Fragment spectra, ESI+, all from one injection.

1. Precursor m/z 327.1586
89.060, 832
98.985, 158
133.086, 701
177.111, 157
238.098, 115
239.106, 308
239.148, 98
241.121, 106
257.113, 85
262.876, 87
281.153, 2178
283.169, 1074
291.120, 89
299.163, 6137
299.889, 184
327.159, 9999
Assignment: Ion formula C20H23O4+; adduct and structure open. Confidence 1.00. Retention time: 12.6 min.
Peak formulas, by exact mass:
m/z 239.106 C16H15O2+
m/z 281.153 C19H21O2+
m/z 283.169 C19H23O2+
m/z 299.163 C19H23O3+
m/z 327.159 C20H23O4+ (precursor)
Ranked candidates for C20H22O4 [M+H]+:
triptonolide, CC(C)c1ccc2c(c1O)C(=O)CC1C3=C(CCC21C)C(=O)OC3 0.07
CC(C)c1cc2c(cc1O)C1(C)CCCC3(C)C(=O)OC(=C31)C2=O 0.05
CC(C)C1=CC2=CC3OC(=O)C4(C)CCC=C(C2=C(O)C1=O)C34C 0.04
something else 0.84

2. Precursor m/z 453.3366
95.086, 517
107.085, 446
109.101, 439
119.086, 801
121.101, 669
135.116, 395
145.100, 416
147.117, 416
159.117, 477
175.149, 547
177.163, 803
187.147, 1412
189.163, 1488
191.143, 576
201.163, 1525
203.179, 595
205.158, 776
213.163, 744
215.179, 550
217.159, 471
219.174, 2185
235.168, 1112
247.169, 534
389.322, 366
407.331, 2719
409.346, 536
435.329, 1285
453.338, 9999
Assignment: Ion formula C30H45O3+; adduct and structure open. Likely class: Prenol lipids. Confidence 1.00. Retention time: 12.5 min.
Peak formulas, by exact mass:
m/z 95.086 C7H11+
m/z 107.085 C8H11+
m/z 109.101 C8H13+
m/z 119.086 C9H11+
m/z 121.101 C9H13+
m/z 135.116 C10H15+
m/z 145.100 C11H13+
m/z 147.117 C11H15+
m/z 159.117 C12H15+
m/z 175.149 C13H19+
m/z 177.163 C13H21+
m/z 187.147 C14H19+
m/z 189.163 C14H21+
m/z 191.143 C13H19O+
m/z 201.163 C15H21+
m/z 203.179 C15H23+
m/z 205.158 C14H21O+
m/z 213.163 C16H21+
m/z 215.179 C16H23+
m/z 217.159 C15H21O+
m/z 219.174 C15H23O+
m/z 247.169 C16H23O2+
m/z 407.331 C29H43O+
m/z 409.346 C29H45O+
m/z 453.338 C30H45O3+ (precursor)

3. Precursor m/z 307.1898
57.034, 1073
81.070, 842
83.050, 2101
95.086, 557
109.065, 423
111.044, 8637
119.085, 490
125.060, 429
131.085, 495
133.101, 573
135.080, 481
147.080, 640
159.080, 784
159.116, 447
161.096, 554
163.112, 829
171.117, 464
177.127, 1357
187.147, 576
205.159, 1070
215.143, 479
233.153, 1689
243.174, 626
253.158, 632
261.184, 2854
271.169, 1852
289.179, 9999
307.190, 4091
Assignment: Ion formula C18H27O4+; adduct and structure open. Confidence 0.99. Retention time: 12.6 min.
Peak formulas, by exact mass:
m/z 57.034 C3H5O+
m/z 81.070 C6H9+
m/z 83.050 C5H7O+
m/z 95.086 C7H11+
m/z 109.065 C7H9O+
m/z 111.044 C6H7O2+
m/z 119.085 C9H11+
m/z 125.060 C7H9O2+
m/z 131.085 C10H11+
m/z 133.101 C10H13+
m/z 135.080 C9H11O+
m/z 147.080 C10H11O+
m/z 159.080 C11H11O+
m/z 159.116 C12H15+
m/z 161.096 C11H13O+
m/z 163.112 C11H15O+
m/z 171.117 C13H15+
m/z 177.127 C12H17O+
m/z 187.147 C14H19+
m/z 205.159 C14H21O+
m/z 215.143 C15H19O+
m/z 233.153 C15H21O2+
m/z 243.174 C17H23O+
m/z 253.158 C18H21O+
m/z 261.184 C17H25O2+
m/z 271.169 C18H23O2+
m/z 289.179 C18H25O3+
m/z 307.190 C18H27O4+ (precursor)

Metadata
Source: Solanum swartzianum
Mass spectrometer: Q Exactive Plus
Preparation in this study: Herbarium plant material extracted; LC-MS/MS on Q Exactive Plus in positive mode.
Material: herbarium plant specimen
Method: positive mode, Q Exactive Plus
Title: RFA Herbarium Solanum samples 2018
